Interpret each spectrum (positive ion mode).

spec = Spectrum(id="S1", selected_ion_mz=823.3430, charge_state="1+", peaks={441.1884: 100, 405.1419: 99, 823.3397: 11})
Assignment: No annotation. Retention time: 333 s.

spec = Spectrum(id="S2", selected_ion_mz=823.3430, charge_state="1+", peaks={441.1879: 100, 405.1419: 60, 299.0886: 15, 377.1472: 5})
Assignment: Unknown. Retention time: 333 s.

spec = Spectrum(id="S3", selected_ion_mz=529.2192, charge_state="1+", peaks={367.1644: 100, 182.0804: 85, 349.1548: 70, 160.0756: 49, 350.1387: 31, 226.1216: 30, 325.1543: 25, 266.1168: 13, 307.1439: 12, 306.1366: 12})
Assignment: No annotation. Retention time: 343 s.

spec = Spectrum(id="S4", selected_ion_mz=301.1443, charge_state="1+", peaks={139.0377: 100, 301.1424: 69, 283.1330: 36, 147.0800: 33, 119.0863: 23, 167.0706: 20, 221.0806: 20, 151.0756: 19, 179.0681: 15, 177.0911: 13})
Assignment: The ion is C18H21O4+. Retention time: 345 s.
Assigned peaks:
301.1424 = precursor
283.1330 = C18H19O3+ (H2O lost)
221.0806 = C12H13O4+ (C6H8 lost)
177.0911 = C11H13O2+
167.0706 = C9H11O3+
151.0756 = C9H11O2+
147.0800 = C10H11O+
139.0377 = C7H7O3+

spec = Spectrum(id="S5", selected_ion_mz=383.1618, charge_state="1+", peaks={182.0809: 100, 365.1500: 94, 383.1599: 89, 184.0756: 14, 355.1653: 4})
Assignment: C21H23N2O5+; most likely C21H22N2O5 as [M+H]+. No structure assigned. Retention time: 347 s.
Assigned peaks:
383.1599 = precursor
365.1500 = C21H21N2O4+ (H2O lost)
355.1653 = C20H23N2O4+ (CO lost)
184.0756 = C12H10NO+
182.0809 = C9H12NO3+
Structure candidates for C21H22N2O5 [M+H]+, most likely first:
3-hydroxysperadine A, CC(O)=C1C(=O)C2C3C(Cc4cccc5c4C3(O)C(=O)N5C)C(C)(C)N2C1=O, p=50%
not listed, p=50%

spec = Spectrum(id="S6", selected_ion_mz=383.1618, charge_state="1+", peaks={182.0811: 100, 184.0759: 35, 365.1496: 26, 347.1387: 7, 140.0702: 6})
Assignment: Best formula C21H22N2O5 as [M+H]+; not identified further. Retention time: 347 s.
Assigned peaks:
365.1496 = C21H21N2O4+ (H2O lost)
347.1387 = C21H19N2O3+ (2 H2O lost)
184.0759 = C12H10NO+
182.0811 = C9H12NO3+
140.0702 = C7H10NO2+

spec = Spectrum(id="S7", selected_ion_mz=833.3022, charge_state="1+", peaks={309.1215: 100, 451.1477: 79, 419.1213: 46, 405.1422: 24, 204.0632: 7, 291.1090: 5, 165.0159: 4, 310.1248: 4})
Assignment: No annotation. Retention time: 351 s.

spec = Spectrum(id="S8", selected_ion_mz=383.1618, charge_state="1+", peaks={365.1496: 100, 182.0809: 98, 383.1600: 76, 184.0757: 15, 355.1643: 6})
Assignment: C21H23N2O5+; most likely C21H22N2O5 as [M+H]+. No structure assigned. Retention time: 352 s.
Assigned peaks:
383.1600 = precursor
365.1496 = C21H21N2O4+ (H2O lost)
355.1643 = C20H23N2O4+ (CO lost)
184.0757 = C12H10NO+
182.0809 = C9H12NO3+
Structure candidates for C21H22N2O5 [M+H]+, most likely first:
3-hydroxysperadine A, CC(O)=C1C(=O)C2C3C(Cc4cccc5c4C3(O)C(=O)N5C)C(C)(C)N2C1=O, p=50%
not listed, p=50%

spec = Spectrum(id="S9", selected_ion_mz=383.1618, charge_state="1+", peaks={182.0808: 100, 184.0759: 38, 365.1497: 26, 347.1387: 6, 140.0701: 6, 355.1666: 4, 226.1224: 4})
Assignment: C21H23N2O5+ fits the precursor and fragments; [M+H]+ of C21H22N2O5. Structure not assigned. Retention time: 352 s.
Assigned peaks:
365.1497 = C21H21N2O4+ (H2O lost)
347.1387 = C21H19N2O3+ (2 H2O lost)
226.1224 = C15H16NO+
184.0759 = C12H10NO+
182.0808 = C9H12NO3+
140.0701 = C7H10NO2+

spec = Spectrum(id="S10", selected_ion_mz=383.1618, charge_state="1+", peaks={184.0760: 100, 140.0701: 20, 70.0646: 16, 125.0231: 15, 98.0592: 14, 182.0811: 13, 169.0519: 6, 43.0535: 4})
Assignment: Level 4: C21H22N2O5 | [M+H]+. Retention time: 352 s.
Assigned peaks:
184.0760 = C12H10NO+
182.0811 = C9H12NO3+
140.0701 = C7H10NO2+
125.0231 = C6H5O3+
98.0592 = C5H8NO+
70.0646 = C4H8N+
43.0535 = C3H7+

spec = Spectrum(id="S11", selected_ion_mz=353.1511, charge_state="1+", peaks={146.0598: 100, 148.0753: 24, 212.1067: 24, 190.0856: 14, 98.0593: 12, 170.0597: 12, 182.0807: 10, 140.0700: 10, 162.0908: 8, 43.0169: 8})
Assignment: C20H21N2O4+; most likely C20H20N2O4 as [M+H]+. No structure assigned. Retention time: 356 s.
Assigned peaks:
212.1067 = C14H14NO+
190.0856 = C11H12NO2+
182.0807 = C9H12NO3+
170.0597 = C11H8NO+
162.0908 = C10H12NO+
148.0753 = C9H10NO+
146.0598 = C9H8NO+
140.0700 = C7H10NO2+
98.0593 = C5H8NO+
43.0169 = C2H3O+

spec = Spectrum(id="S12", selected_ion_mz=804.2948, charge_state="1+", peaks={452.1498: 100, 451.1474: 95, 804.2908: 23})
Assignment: No annotation. Retention time: 357 s.

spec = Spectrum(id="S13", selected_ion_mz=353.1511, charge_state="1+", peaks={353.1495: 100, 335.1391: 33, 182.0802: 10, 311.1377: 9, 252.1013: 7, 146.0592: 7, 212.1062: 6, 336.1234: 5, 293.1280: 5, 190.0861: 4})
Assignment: C20H21N2O4+; most likely C20H20N2O4 as [M+H]+. No structure assigned. Retention time: 359 s.
Assigned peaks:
353.1495 = precursor
336.1234 = C20H18NO4+ (NH3 lost)
335.1391 = C20H19N2O3+ (H2O lost)
311.1377 = C18H19N2O3+ (C2H2O lost)
293.1280 = C18H17N2O2+ (C2H4O2 lost)
252.1013 = C16H14NO2+
212.1062 = C14H14NO+
190.0861 = C11H12NO2+
182.0802 = C9H12NO3+
146.0592 = C9H8NO+
Structure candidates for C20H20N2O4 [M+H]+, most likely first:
CC(=O)C1=C(O)C2C3C4C(=O)Nc5cccc(c54)CC3C(C)(C)N2C1=O (in silico), p=12%
not listed, p=88%

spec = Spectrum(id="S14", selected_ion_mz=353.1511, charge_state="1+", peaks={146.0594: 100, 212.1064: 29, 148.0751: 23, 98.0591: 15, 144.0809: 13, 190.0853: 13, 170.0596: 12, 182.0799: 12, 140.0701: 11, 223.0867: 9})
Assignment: C20H21N2O4+; most likely C20H20N2O4 as [M+H]+. No structure assigned. Retention time: 359 s.
Assigned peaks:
223.0867 = C14H11N2O+
212.1064 = C14H14NO+
190.0853 = C11H12NO2+
182.0799 = C9H12NO3+
170.0596 = C11H8NO+
148.0751 = C9H10NO+
146.0594 = C9H8NO+
144.0809 = C10H10N+
140.0701 = C7H10NO2+
98.0591 = C5H8NO+

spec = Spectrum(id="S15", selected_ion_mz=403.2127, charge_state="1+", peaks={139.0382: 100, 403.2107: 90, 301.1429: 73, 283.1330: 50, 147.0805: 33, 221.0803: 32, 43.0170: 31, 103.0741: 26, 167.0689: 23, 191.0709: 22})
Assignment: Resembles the [M+H]+ spectrum of 7-desmethylcitreoviridin (COc1cc(=O)oc(C=CC=CC=CC=CC2(C)OC(C)C(C)(O)C2O)c1C, m/z 389.1959); the precursor differs by +CH2. (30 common, 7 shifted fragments) Ion C23H31O6+, neutral C23H30O6. Suggests one more CH2 (methylated form or homolog). The link is tentative. Retention time: 360 s.
Assigned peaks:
403.2107 = precursor
301.1429 = C18H21O4+
283.1330 = C18H19O3+
221.0803 = C12H13O4+
167.0689 = C9H11O3+
147.0805 = C10H11O+
139.0382 = C7H7O3+
103.0741 = C5H11O2+
43.0170 = C2H3O+

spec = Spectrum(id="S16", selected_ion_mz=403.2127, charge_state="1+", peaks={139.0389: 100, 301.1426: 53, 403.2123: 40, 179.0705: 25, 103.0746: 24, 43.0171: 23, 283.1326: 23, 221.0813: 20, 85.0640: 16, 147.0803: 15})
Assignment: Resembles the [M+H]+ spectrum of 7-desmethylcitreoviridin (COc1cc(=O)oc(C=CC=CC=CC=CC2(C)OC(C)C(C)(O)C2O)c1C, m/z 389.1959); the precursor differs by +CH2. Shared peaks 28, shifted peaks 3. Formula C23H30O6, [M+H]+. Suggests one more CH2 (methylated form or homolog). The link is tentative. Retention time: 362 s.
Assigned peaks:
403.2123 = precursor
301.1426 = C18H21O4+
283.1326 = C18H19O3+
221.0813 = C12H13O4+
179.0705 = C10H11O3+
147.0803 = C10H11O+
139.0389 = C7H7O3+
103.0746 = C5H11O2+
85.0640 = C5H9O+
43.0171 = C2H3O+

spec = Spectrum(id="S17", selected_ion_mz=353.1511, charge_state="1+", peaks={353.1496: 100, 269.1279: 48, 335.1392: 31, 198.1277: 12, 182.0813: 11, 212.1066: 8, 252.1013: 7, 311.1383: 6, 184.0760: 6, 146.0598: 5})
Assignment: C20H21N2O4+; most likely C20H20N2O4 as [M+H]+. No structure assigned. Retention time: 363 s.
Assigned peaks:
353.1496 = precursor
335.1392 = C20H19N2O3+ (H2O lost)
311.1383 = C18H19N2O3+ (C2H2O lost)
269.1279 = C16H17N2O2+ (C4H4O2 lost)
252.1013 = C16H14NO2+
212.1066 = C14H14NO+
198.1277 = C14H16N+
184.0760 = C12H10NO+
182.0813 = C9H12NO3+
146.0598 = C9H8NO+
Structure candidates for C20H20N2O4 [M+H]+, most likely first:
CC(=O)C1=C(O)C2C3C4C(=O)Nc5cccc(c54)CC3C(C)(C)N2C1=O (in silico), p=12%
not listed, p=88%

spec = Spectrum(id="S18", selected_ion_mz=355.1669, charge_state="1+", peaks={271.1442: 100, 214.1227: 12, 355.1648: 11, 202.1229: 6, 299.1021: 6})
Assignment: C20H23N2O4+; most likely C20H22N2O4 as [M+H]+. No structure assigned. Retention time: 364 s.
Assigned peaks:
355.1648 = precursor
299.1021 = C16H15N2O4+ (C4H8 lost)
271.1442 = C16H19N2O2+ (C4H4O2 lost)
214.1227 = C14H16NO+
202.1229 = C13H16NO+
Structure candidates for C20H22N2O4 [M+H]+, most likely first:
Asperorydine H, CNc1cccc2c1C(=O)C1C3C(O)=C(C(C)=O)C(=O)N3C(C)(C)C1C2, p=27%
not listed, p=73%

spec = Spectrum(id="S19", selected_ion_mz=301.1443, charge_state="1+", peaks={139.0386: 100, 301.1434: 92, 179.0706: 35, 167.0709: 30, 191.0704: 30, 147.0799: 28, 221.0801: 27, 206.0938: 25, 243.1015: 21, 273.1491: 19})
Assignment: The ion is C18H21O4+. Retention time: 366 s.
Assigned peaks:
301.1434 = precursor
273.1491 = C17H21O3+ (CO lost)
243.1015 = C15H15O3+ (C3H6O lost)
221.0801 = C12H13O4+ (C6H8 lost)
206.0938 = C12H14O3+•
191.0704 = C11H11O3+
179.0706 = C10H11O3+
147.0799 = C10H11O+
139.0386 = C7H7O3+

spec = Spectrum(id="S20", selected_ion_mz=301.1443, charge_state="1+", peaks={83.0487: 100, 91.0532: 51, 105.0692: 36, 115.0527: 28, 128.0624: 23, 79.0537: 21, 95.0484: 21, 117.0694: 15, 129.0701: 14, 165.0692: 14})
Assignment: C18H21O4+; most likely C18H20O4 as [M+H]+. No structure assigned. Retention time: 366 s.
Assigned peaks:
165.0692 = C13H9+
129.0701 = C10H9+
128.0624 = C10H8+•
117.0694 = C9H9+
105.0692 = C8H9+
95.0484 = C6H7O+
91.0532 = C7H7+
83.0487 = C5H7O+
79.0537 = C6H7+

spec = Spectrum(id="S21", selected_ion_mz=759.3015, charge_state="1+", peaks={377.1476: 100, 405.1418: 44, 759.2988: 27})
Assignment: Not annotated. Retention time: 366 s.

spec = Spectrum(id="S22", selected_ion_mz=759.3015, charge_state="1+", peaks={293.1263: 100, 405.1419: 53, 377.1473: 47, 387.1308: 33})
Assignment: Not annotated. Retention time: 366 s.

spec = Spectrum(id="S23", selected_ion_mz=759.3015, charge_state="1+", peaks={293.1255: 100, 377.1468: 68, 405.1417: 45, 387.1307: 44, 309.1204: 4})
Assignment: Unknown. Retention time: 368 s.

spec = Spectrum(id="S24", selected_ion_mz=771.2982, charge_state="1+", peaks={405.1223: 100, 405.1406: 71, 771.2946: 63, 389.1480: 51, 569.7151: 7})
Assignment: No annotation. Retention time: 370 s.

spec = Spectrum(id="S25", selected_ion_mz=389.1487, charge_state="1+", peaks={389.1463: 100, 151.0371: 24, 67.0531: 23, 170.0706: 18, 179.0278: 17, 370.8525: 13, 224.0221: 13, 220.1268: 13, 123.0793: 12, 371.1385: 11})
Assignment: C21H22N2NaO4+; most likely C21H22N2O4 as [M+Na]+. No structure assigned. This ion alone may not settle the call. Retention time: 372 s.
Assigned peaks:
389.1463 = precursor
170.0706 = C10H11NaO+•
151.0371 = C6H8NaO3+
123.0793 = C8H11O+
67.0531 = C5H7+

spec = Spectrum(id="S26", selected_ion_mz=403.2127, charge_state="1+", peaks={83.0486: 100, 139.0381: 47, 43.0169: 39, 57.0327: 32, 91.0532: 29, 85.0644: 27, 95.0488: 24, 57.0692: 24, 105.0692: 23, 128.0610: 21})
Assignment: C23H31O6+; most likely C23H30O6 as [M+H]+. No structure assigned. Retention time: 373 s.
Assigned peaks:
139.0381 = C7H7O3+
128.0610 = C10H8+•
105.0692 = C8H9+
95.0488 = C6H7O+
91.0532 = C7H7+
85.0644 = C5H9O+
83.0486 = C5H7O+
57.0692 = C4H9+
57.0327 = C3H5O+
43.0169 = C2H3O+
Structure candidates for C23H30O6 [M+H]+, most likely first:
Citreoviridin, COc1cc(=O)oc(C=CC=CC=CC(C)=CC2(C)OC(C)C(C)(O)C2O)c1C, p=15%
Citreoviridin 1b, COc1cc(C=CC=CC=CC(C)=CC2(C)OC(C)C(C)(O)C2O)oc(=O)c1C, p=11%
COc1cc(=O)oc(C2(C)OC2C(C)=CC(C)=CC2(C)OC(C)C3(C)OC23)c1C, p=6%
not listed, p=68%

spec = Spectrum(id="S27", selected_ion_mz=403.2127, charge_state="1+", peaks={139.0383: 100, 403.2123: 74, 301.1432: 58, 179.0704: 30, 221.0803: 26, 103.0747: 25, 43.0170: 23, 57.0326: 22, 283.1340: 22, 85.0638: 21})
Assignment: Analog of 7-desmethylcitreoviridin (COc1cc(=O)oc(C=CC=CC=CC=CC2(C)OC(C)C(C)(O)C2O)c1C); mass difference +14.0157, +CH2. 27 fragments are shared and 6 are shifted. Ion C23H31O6+, neutral C23H30O6. Reads as one more CH2 (methylated form or homolog). The scaffold is a hypothesis. Retention time: 375 s.
Assigned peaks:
403.2123 = precursor
301.1432 = C18H21O4+
221.0803 = C12H13O4+
179.0704 = C10H11O3+
139.0383 = C7H7O3+
103.0747 = C5H11O2+
85.0638 = C5H9O+
57.0326 = C3H5O+
43.0170 = C2H3O+

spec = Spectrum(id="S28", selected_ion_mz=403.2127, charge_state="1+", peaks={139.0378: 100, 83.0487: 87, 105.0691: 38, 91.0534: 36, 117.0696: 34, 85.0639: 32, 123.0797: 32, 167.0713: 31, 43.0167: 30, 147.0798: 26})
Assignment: C23H31O6+; most likely C23H30O6 as [M+H]+. No structure assigned. Retention time: 375 s.
Assigned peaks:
147.0798 = C10H11O+
139.0378 = C7H7O3+
123.0797 = C8H11O+
117.0696 = C9H9+
105.0691 = C8H9+
91.0534 = C7H7+
85.0639 = C5H9O+
83.0487 = C5H7O+
Structure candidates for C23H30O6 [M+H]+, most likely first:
Citreoviridin, COc1cc(=O)oc(C=CC=CC=CC(C)=CC2(C)OC(C)C(C)(O)C2O)c1C, p=15%
Citreoviridin 1b, COc1cc(C=CC=CC=CC(C)=CC2(C)OC(C)C(C)(O)C2O)oc(=O)c1C, p=11%
COc1cc(=O)oc(C2(C)OC2C(C)=CC(C)=CC2(C)OC(C)C3(C)OC23)c1C, p=6%
not listed, p=68%

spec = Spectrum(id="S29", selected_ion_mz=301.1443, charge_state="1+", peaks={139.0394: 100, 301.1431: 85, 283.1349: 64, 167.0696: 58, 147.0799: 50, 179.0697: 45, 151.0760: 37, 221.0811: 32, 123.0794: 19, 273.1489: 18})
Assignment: The ion is C18H21O4+. Possibly formed in the source. Retention time: 375 s.
Assigned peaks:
301.1431 = precursor
273.1489 = C17H21O3+ (CO lost)
221.0811 = C12H13O4+ (C6H8 lost)
179.0697 = C10H11O3+
167.0696 = C9H11O3+
147.0799 = C10H11O+
139.0394 = C7H7O3+
123.0794 = C8H11O+

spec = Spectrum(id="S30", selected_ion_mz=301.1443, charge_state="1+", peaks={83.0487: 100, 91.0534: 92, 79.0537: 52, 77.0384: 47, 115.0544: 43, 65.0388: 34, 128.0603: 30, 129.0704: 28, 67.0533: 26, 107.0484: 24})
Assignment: The ion is C18H21O4+. Possibly formed in the source. Retention time: 375 s.
Assigned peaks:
129.0704 = C10H9+
115.0544 = C9H7+
107.0484 = C7H7O+
91.0534 = C7H7+
83.0487 = C5H7O+
79.0537 = C6H7+
77.0384 = C6H5+
67.0533 = C5H7+
65.0388 = C5H5+

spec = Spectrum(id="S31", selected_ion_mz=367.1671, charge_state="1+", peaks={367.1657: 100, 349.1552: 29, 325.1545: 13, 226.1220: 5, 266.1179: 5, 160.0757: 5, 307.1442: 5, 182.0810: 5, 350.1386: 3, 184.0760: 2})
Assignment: C21H23N2O4+; most likely C21H22N2O4 as [M+H]+. No structure assigned. Retention time: 376 s.
Assigned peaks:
367.1657 = precursor
350.1386 = C21H20NO4+ (NH3 lost)
349.1552 = C21H21N2O3+ (H2O lost)
325.1545 = C19H21N2O3+ (C2H2O lost)
307.1442 = C19H19N2O2+ (C2H4O2 lost)
266.1179 = C17H16NO2+
226.1220 = C15H16NO+
184.0760 = C12H10NO+
182.0810 = C9H12NO3+
160.0757 = C10H10NO+
Structure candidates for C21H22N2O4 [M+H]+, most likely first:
Speradine a, CC(=O)C1=C(O)C2C3C4C(=O)N(C)c5cccc(c54)CC3C(C)(C)N2C1=O, p=40%
not listed, p=60%

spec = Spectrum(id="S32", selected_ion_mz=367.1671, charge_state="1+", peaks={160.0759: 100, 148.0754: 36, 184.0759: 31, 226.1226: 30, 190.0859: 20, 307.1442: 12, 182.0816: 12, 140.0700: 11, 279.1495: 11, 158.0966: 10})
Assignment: Level 4: C21H22N2O4 | [M+H]+. Retention time: 376 s.
Assigned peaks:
307.1442 = C19H19N2O2+ (C2H4O2 lost)
279.1495 = C18H19N2O+ (C3H4O3 lost)
226.1226 = C15H16NO+
190.0859 = C11H12NO2+
184.0759 = C12H10NO+
182.0816 = C9H12NO3+
160.0759 = C10H10NO+
158.0966 = C11H12N+
148.0754 = C9H10NO+
140.0700 = C7H10NO2+

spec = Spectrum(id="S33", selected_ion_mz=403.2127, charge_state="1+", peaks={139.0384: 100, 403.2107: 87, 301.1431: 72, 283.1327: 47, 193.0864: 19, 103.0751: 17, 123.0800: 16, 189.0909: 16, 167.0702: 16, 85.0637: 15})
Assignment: C23H31O6+; most likely C23H30O6 as [M+H]+. No structure assigned. Retention time: 377 s.
Assigned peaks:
403.2107 = precursor
301.1431 = C18H21O4+
283.1327 = C18H19O3+
193.0864 = C11H13O3+
189.0909 = C12H13O2+
167.0702 = C9H11O3+
139.0384 = C7H7O3+
123.0800 = C8H11O+
103.0751 = C5H11O2+
85.0637 = C5H9O+

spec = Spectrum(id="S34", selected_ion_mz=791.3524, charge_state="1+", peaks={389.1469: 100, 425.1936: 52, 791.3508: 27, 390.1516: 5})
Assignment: Not annotated. Retention time: 377 s.

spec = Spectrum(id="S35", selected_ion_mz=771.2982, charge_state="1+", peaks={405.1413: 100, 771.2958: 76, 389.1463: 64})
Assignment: Not annotated. Retention time: 377 s.

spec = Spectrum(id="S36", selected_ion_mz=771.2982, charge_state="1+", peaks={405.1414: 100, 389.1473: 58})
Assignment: Unassigned. Retention time: 377 s.

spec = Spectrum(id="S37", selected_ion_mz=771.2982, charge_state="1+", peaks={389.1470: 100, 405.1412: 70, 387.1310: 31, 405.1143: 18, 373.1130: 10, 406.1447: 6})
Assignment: Unassigned. Retention time: 378 s.

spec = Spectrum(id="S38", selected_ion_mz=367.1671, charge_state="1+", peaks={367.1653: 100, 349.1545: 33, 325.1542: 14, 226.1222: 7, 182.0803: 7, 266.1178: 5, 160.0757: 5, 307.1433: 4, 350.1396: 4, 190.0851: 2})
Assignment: C21H23N2O4+; most likely C21H22N2O4 as [M+H]+. No structure assigned. Retention time: 378 s.
Assigned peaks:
367.1653 = precursor
350.1396 = C21H20NO4+ (NH3 lost)
349.1545 = C21H21N2O3+ (H2O lost)
325.1542 = C19H21N2O3+ (C2H2O lost)
307.1433 = C19H19N2O2+ (C2H4O2 lost)
266.1178 = C17H16NO2+
226.1222 = C15H16NO+
190.0851 = C11H12NO2+
182.0803 = C9H12NO3+
160.0757 = C10H10NO+
Structure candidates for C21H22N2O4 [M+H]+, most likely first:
Speradine a, CC(=O)C1=C(O)C2C3C4C(=O)N(C)c5cccc(c54)CC3C(C)(C)N2C1=O, p=40%
not listed, p=60%

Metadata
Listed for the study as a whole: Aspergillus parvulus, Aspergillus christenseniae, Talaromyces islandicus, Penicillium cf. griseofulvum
Instrument: 6545 Q-TOF LC/MS
Study design: Screening of filamentous fungi for production of quinones (toluquinone, terreic acid, anthraquinones) on several agar and liquid media. Extracts of colonies, agar or supernatant were analysed by UHPLC-DAD-QTOF MS to see which strains and media yield the quinones.
Title: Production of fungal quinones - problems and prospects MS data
